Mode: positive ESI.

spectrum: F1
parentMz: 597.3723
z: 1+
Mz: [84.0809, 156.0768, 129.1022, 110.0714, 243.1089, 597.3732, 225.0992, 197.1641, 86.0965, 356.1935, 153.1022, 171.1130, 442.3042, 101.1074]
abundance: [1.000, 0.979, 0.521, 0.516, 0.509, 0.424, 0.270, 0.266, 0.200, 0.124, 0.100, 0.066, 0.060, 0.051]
ion: ["C5H10N+", "C6H10N3O2+", "C6H13N2O+", "C5H8N3+", "C9H15N4O4+", "C27H49N8O7+ precursor", "C9H13N4O3+", null, "C5H12N+", "C15H26N5O5+", "C8H13N2O+", "C8H15N2O2+", null, "C5H13N2+"]
-> C27H49N8O7+; most likely C27H48N8O7 as [M+H]+. No structure assigned. Eluted at 0.5 min.

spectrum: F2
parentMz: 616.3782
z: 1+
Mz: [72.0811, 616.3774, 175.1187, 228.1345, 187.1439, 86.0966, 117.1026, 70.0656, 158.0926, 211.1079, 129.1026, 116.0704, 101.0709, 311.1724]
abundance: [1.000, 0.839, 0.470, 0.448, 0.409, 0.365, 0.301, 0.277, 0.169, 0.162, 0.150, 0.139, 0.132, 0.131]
ion: ["C4H10N+", "C26H50N9O8+ precursor", "C6H15N4O2+", "C10H18N3O3+", "C9H19N2O2+", "C5H12N+", "C5H13N2O+", "C4H8N+", "C6H12N3O2+", "C10H15N2O3+", "C6H13N2O+", "C5H10NO2+", "C4H9N2O+", null]
-> C26H50N9O8+; most likely C26H49N9O8 as [M+H]+. No structure assigned. Eluted at 0.5 min.

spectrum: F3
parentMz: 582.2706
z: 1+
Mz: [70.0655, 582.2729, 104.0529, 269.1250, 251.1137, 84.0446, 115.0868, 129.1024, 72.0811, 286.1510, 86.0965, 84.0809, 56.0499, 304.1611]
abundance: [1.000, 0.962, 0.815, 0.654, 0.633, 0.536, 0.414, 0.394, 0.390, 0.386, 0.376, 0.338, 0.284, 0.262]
ion: ["C4H8N+", "C25H40N7O7S+ precursor", "C4H10NS+", "C11H17N4O4+", null, "C4H6NO+", "C5H11N2O+", "C6H13N2O+", "C4H10N+", "C11H20N5O4+", "C5H12N+", "C5H10N+", "C3H6N+", "C11H22N5O5+"]
-> C25H40N7O7S+; most likely C25H39N7O7S as [M+H]+. No structure assigned. Eluted at 2.3 min.
Ranked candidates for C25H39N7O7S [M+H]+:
CSCCC(NC(=O)C(CCCNC(=N)N)NC(=O)C(N)CCC(=O)O)C(=O)NC(Cc1ccccc1)C(=O)O (in silico) (0.23)
something else (0.77)

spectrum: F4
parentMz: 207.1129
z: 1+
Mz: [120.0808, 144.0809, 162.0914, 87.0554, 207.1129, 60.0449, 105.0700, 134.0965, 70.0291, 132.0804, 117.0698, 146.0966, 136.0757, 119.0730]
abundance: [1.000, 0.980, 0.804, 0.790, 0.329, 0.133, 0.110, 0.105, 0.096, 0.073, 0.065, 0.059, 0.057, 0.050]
ion: ["C8H10N+ (C3H5NO2 lost)", "C10H10N+ (CH5NO2 lost)", "C10H12NO+ (CH3NO lost)", "C3H7N2O+ (C8H8O lost)", "C11H15N2O2+ precursor", "C2H6NO+ (C9H9NO lost)", "C8H9+ (C3H6N2O2 lost)", "C9H12N+ (C2H3NO2 lost)", "C3H4NO+ (C8H11NO lost)", "C9H10N+ (C2H5NO2 lost)", "C9H9+ (C2H6N2O2 lost)", "C10H12N+ (CH3NO2 lost)", "C8H10NO+ (C3H5NO lost)", null]
-> C11H15N2O2+; most likely C11H14N2O2 as [M+H]+. No structure assigned. Eluted at 0.6 min.
Ranked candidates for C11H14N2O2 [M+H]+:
NC(=O)C1COC(c2ccccc2)CN1 (in silico) (0.14)
something else (0.86)

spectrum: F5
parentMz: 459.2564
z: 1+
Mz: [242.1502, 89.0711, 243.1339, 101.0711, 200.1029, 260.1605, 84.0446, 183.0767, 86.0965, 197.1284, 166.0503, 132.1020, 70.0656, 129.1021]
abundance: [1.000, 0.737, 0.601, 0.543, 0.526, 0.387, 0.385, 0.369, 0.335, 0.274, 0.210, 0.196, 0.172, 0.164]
ion: ["C11H20N3O3+", "C3H9N2O+", "C11H19N2O4+", "C4H9N2O+", "C8H14N3O3+", "C11H22N3O4+ (C8H13N3O3 lost)", "C4H6NO+", "C8H11N2O3+", "C5H12N+", "C10H17N2O2+", "C8H8NO3+", "C6H14NO2+", "C4H8N+", "C6H13N2O+"]
-> C19H35N6O7+; most likely C19H34N6O7 as [M+H]+. No structure assigned. Eluted at 0.6 min.
Ranked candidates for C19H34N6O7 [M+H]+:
CC(C)CC(NC(=O)C(CCC(N)=O)NC(=O)C(CCC(N)=O)NC(=O)C(C)N)C(=O)O (in silico) (0.15)
CCC(C)C(NC(=O)C(CCC(N)=O)NC(=O)C(CCC(N)=O)NC(=O)C(C)N)C(=O)O (in silico) (0.05)
something else (0.80)

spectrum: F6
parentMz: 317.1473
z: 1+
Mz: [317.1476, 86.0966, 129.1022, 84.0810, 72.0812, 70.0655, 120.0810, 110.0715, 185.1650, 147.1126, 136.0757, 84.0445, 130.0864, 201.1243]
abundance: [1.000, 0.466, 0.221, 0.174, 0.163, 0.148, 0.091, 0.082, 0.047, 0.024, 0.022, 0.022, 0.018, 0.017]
ion: ["C15H22N2NaO4+ precursor", "C5H12N+", "C6H13N2O+ (C9H9NaO3 lost)", "C5H10N+", "C4H10N+", "C4H8N+", "C8H10N+ (C7H12NNaO4 lost)", null, null, "C6H15N2O2+ (C9H7NaO2 lost)", "C8H10NO+ (C7H12NNaO3 lost)", "C4H6NO+", null, null]
-> C15H22N2NaO4+; most likely C15H22N2O4 as [M+Na]+. No structure assigned. Likely class: Carboxylic acids and derivatives. This ion alone may not settle the call. Eluted at 2.1 min.

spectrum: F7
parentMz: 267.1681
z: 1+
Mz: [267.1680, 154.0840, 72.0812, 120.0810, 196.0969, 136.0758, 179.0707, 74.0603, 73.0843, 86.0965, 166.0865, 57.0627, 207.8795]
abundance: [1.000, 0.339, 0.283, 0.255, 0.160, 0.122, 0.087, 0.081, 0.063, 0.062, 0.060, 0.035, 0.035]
ion: ["C12H24N2NaO3+ precursor", "C6H13NNaO2+ (C6H11NO lost)", "C4H10N+ (C8H14NNaO3 lost)", "C8H10N+ (C4H14NNaO3 lost)", null, "C8H10NO+ (C4H14NNaO2 lost)", null, "C3H8NO+ (C9H16NNaO2 lost)", null, "C5H12N+ (C7H12NNaO3 lost)", "C9H12NO2+ (C3H12NNaO lost)", null, null]
-> C12H24N2NaO3+; most likely C12H24N2O3 as [M+Na]+. No structure assigned. Likely class: Carboxylic acids and derivatives. Eluted at 1.9 min.
Ranked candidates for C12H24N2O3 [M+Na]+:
Leucylleucine, CC(C)CC(N)C(=O)NC(CC(C)C)C(=O)O (0.21)
Isoleucylisoleucine, CCC(C)C(N)C(=O)NC(C(=O)O)C(C)CC (0.09)
H-Ile-Leu-OH, CCC(C)C(N)C(=O)NC(CC(C)C)C(=O)O (0.07)
H-Leu-Ile-OH, CCC(C)C(NC(=O)C(N)CC(C)C)C(=O)O (0.05)
something else (0.58)

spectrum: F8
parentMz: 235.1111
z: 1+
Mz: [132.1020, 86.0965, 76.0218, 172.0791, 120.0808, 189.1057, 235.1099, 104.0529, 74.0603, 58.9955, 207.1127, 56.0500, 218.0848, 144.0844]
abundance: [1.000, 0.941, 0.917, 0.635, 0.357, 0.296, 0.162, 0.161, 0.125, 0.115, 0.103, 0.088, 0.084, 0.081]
ion: ["C6H14NO2+ (C3H5NOS lost)", "C5H12N+ (C4H7NO3S lost)", "C2H6NS+ (C7H13NO3 lost)", "C8H14NOS+ (CH5NO2 lost)", "C8H10N+ (CH9NO3S lost)", "C8H17N2OS+ (CH2O2 lost)", "C9H19N2O3S+ precursor", "C4H10NS+ (C5H9NO3 lost)", "C3H8NO+ (C6H11NO2S lost)", "C2H3S+ (C7H16N2O3 lost)", null, "C3H6N+ (C6H13NO3S lost)", "C9H16NO3S+ (NH3 lost)", "C7H14NS+ (C2H5NO3 lost)"]
-> C9H19N2O3S+; most likely C9H18N2O3S as [M+H]+. No structure assigned. Likely class: Carboxylic acids and derivatives. Eluted at 0.6 min.
Ranked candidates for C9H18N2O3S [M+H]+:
Cys-Leu, CC(C)CC(NC(=O)C(N)CS)C(=O)O (0.50)
Cysteinyl-Isoleucine, CCC(C)C(NC(=O)C(N)CS)C(=O)O (0.03)
something else (0.47)

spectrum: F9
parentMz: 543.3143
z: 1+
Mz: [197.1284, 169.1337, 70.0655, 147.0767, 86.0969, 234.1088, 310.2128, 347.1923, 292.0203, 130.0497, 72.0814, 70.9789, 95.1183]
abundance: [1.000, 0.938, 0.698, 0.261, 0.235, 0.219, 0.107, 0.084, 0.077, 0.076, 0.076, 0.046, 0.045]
ion: ["C10H17N2O2+", "C9H17N2O+", "C4H8N+", "C5H11N2O3+", "C5H12N+", "C8H16N3O5+", "C16H28N3O3+", "C14H27N4O6+ (C10H16N2O2 lost)", "C11H6N3O7+", "C5H8NO3+", "C4H10N+", null, null]
-> C24H43N6O8+; most likely C24H42N6O8 as [M+H]+. No structure assigned. Eluted at 1.1 min.
Ranked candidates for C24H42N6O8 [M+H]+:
CCC(C)C(NC(=O)C(NC(=O)C1CCCN1)C(C)C)C(=O)NC(CO)C(=O)NC(CCC(N)=O)C(=O)O (in silico) (0.17)
something else (0.83)

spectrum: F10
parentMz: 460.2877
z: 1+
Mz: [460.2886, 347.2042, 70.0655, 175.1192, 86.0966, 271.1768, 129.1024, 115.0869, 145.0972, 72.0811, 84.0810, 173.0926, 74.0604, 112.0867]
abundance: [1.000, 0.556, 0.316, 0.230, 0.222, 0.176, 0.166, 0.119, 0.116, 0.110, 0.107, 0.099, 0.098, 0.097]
ion: ["C19H38N7O6+ precursor", "C13H27N6O5+ (C6H11NO lost)", "C4H8N+", "C6H15N4O2+", "C5H12N+", "C12H23N4O3+ (C7H15N3O3 lost)", "C6H13N2O+", "C5H11N2O+", "C6H13N2O2+", "C4H10N+", "C5H10N+", "C7H13N2O3+", "C3H8NO+", "C5H10N3+"]
-> C19H38N7O6+; most likely C19H37N7O6 as [M+H]+. No structure assigned. Eluted at 0.5 min.
Ranked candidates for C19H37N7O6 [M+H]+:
CCC(C)C(NC(=O)C(CCCNC(=N)N)NC(=O)C(NC(=O)C(C)N)C(C)O)C(=O)O (in silico) (0.08)
CC(C)CC(NC(=O)C(CCCNC(=N)N)NC(=O)C(NC(=O)C(C)N)C(C)O)C(=O)O (in silico) (0.07)
something else (0.85)

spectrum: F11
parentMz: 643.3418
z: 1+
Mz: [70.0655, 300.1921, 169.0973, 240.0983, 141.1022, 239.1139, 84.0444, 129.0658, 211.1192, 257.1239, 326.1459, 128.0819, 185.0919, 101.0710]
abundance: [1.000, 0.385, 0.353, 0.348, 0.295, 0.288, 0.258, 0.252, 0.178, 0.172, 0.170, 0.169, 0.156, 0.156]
ion: ["C4H8N+", null, "C8H13N2O2+", "C10H14N3O4+", "C7H13N2O+", null, "C4H6NO+", "C5H9N2O2+", "C9H15N4O2+", null, null, "C5H10N3O+", "C8H13N2O3+", "C4H9N2O+"]
-> C27H47N8O10+; most likely C27H46N8O10 as [M+H]+. No structure assigned. Eluted at 2.1 min.

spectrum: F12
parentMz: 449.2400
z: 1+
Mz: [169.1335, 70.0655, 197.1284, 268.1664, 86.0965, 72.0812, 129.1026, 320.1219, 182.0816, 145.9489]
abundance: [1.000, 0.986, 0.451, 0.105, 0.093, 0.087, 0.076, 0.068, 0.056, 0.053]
ion: ["C9H17N2O+", "C4H8N+", "C10H17N2O2+", "C13H22N3O3+ (C9H11NO3 lost)", "C5H12N+", "C4H10N+", "C6H13N2O+", null, "C9H12NO3+", null]
-> C22H33N4O6+; most likely C22H32N4O6 as [M+H]+. No structure assigned. Eluted at 1.6 min.
Ranked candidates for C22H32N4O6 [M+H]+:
CC(NC(=O)C(NC(=O)C1CCCN1)C(C)C)C(=O)NC(Cc1ccc(O)cc1)C(=O)O (in silico) (0.22)
something else (0.78)

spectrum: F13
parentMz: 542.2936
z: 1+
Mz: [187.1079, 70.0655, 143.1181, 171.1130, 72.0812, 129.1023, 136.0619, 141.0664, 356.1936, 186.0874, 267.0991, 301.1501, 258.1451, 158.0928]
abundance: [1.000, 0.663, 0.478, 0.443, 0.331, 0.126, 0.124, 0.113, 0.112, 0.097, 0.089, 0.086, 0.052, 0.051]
ion: ["C8H15N2O3+", "C4H8N+", "C7H15N2O+", "C8H15N2O2+", "C4H10N+", "C6H13N2O+", "C5H6N5+", "C6H9N2O2+", "C15H26N5O5+ (C8H14N2O3 lost)", "C7H12N3O3+", "C13H11N6O+", "C12H21N4O5+", "C11H20N3O4+", "C6H12N3O2+"]
-> C23H40N7O8+; most likely C23H39N7O8 as [M+H]+. No structure assigned. Eluted at 0.5 min.

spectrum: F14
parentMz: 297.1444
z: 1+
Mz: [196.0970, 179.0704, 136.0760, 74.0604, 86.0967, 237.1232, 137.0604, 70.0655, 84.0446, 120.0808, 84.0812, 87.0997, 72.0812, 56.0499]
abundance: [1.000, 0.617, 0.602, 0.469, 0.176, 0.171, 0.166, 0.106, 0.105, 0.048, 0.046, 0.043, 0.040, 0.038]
ion: ["C10H14NO3+ (C4H7NO2 lost)", "C10H11O3+ (C4H10N2O2 lost)", "C8H10NO+ (C6H11NO4 lost)", "C3H8NO+", "C5H12N+", "C12H17N2O3+ (C2H4O2 lost)", "C8H9O2+ (C6H12N2O3 lost)", "C4H8N+", "C4H6NO+", "C8H10N+ (C6H11NO5 lost)", "C5H10N+", null, "C4H10N+", null]
-> C14H21N2O5+; most likely C14H20N2O5 as [M+H]+. No structure assigned. Likely class: Carboxylic acids and derivatives. Eluted at 1.1 min.
Ranked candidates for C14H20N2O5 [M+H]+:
COC(=O)C(Cc1ccc(O)cc1)NC(=O)C(N)C(C)O (in silico) (0.22)
something else (0.78)

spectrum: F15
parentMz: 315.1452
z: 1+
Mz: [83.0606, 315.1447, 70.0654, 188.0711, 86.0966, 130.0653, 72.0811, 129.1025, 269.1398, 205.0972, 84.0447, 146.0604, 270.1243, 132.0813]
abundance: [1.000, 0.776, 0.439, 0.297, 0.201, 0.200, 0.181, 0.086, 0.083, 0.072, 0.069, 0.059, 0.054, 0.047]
ion: ["C4H7N2+", "C16H19N4O3+ precursor", "C4H8N+", "C11H10NO2+ (C5H9N3O lost)", "C5H12N+", "C9H8N+ (C7H11N3O3 lost)", "C4H10N+", "C6H13N2O+ (C10H6N2O2 lost)", "C15H17N4O+ (CH2O2 lost)", "C11H13N2O2+ (C5H6N2O lost)", "C4H6NO+", "C9H8NO+ (C7H11N3O2 lost)", "C15H16N3O2+ (CH3NO lost)", "C9H10N+ (C7H9N3O3 lost)"]
-> Ion formula C16H19N4O3+; adduct and structure open. Eluted at 1.3 min.
Ranked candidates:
Glutaminyl-tryptophan, NC(=O)CCC(N)C(=O)NC(Cc1c[nH]c2ccccc12)C(=O)O as [M+H-H2O]+ (0.15)
NC1=NC(C(=O)NC(Cc2c[nH]c3ccccc23)C(=O)O)CC1 as [M+H]+ (in silico) (0.11)
something else (0.74)

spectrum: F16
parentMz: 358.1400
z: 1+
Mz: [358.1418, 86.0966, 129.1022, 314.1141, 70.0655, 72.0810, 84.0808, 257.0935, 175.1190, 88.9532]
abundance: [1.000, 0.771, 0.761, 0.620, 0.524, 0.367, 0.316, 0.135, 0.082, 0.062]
ion: ["C18H20N3O5+ precursor", "C5H12N+", "C6H13N2O+", "C16H16N3O4+ (C2H4O lost)", "C4H8N+", "C4H10N+", "C5H10N+", "C14H13N2O3+ (C4H7NO2 lost)", null, null]
-> Ion C18H20N3O5+; neutral C18H19N3O5, RDBE 11; structure open. Eluted at 1.1 min.

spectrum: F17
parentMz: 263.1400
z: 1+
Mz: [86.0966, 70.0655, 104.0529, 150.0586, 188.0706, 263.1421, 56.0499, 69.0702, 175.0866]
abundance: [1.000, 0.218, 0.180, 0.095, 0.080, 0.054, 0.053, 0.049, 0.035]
ion: ["C5H12N+ (C9H7NO3 lost)", "C4H8N+ (C10H11NO3 lost)", null, null, null, "C14H19N2O3+ precursor", "C3H6N+", "C5H9+ (C9H10N2O3 lost)", null]
-> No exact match. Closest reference: H-Leu-Phe-OH, CC(C)CC(N)C(=O)NC(Cc1ccccc1)C(=O)O ([M+H]+ 279.1703), shifted by -16.0313 (-CH4). (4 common, 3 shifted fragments) That gives C14H18N2O3 ([M+H]+). Treat the relationship as a lead only. Eluted at 1.3 min.

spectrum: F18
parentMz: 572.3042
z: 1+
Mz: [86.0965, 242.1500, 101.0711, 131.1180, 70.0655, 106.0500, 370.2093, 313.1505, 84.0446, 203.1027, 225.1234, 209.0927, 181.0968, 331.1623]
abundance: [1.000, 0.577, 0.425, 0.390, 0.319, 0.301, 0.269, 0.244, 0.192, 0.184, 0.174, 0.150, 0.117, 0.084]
ion: ["C5H12N+", "C11H20N3O3+", "C4H9N2O+", "C6H15N2O+", "C4H8N+", "C3H8NO3+", "C16H28N5O5+", null, "C4H6NO+", "C8H15N2O4+", "C11H17N2O3+", "C10H13N2O3+", "C9H13N2O2+", "C13H23N4O6+"]
-> C24H42N7O9+; most likely C24H41N7O9 as [M+H]+. No structure assigned. Likely class: Polypeptides. Eluted at 0.5 min.
Ranked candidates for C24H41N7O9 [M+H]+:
CC(C)CC(N)C(=O)NC(CCC(N)=O)C(=O)NC(CCC(N)=O)C(=O)N1CCCC1C(=O)NC(CO)C(=O)O (in silico) (0.19)
something else (0.81)

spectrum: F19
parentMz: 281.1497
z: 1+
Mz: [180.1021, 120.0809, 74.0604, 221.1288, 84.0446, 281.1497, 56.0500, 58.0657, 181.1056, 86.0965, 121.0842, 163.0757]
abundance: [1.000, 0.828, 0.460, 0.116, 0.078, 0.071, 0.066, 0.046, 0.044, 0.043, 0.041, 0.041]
ion: ["C10H14NO2+ (C4H7NO2 lost)", "C8H10N+ (C6H11NO4 lost)", "C3H8NO+", "C12H17N2O2+ (C2H4O2 lost)", "C4H6NO+ (C10H15NO3 lost)", "C14H21N2O4+ precursor", "C3H6N+", "C3H8N+", null, "C5H12N+ (C9H9NO4 lost)", null, "C10H11O2+ (C4H10N2O2 lost)"]
-> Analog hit: H-Thr-Phe-OH | CC(O)C(N)C(=O)NC(Cc1ccccc1)C(=O)O | [M+H]+ | delta +14.0157 | +CH2. 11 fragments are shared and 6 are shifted. So [M+H]+ of C14H20N2O4. Suggests one more CH2 (methylated form or homolog). The scaffold is a hypothesis. Eluted at 2.3 min.

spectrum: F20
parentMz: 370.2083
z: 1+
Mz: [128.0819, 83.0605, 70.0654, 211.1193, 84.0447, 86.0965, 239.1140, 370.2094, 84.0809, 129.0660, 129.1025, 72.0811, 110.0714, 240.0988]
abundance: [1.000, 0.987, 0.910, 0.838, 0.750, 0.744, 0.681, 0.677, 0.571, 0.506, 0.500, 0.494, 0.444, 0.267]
ion: ["C5H10N3O+", "C4H7N2+", "C4H8N+", "C9H15N4O2+ (C7H13NO3 lost)", "C4H6NO+", "C5H12N+", "C10H15N4O3+ (C6H13NO2 lost)", "C16H28N5O5+ precursor", "C5H10N+", "C5H9N2O2+", "C6H13N2O+", "C4H10N+", "C5H8N3+", "C10H14N3O4+ (C6H14N2O lost)"]
-> Best ion formula, uncertain: C16H28N5O5+. Eluted at 0.6 min.

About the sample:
Species: Mus musculus
Instrument: Q Exactive
Preparation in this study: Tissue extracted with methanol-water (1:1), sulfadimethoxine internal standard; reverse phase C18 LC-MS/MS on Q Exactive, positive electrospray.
Extract: methanol-water (1:1)
Method: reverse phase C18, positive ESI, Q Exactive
Material: stomach
Study: ABX 3D Mouse Plates 1-16
Tags: 3DMouse
MassIVE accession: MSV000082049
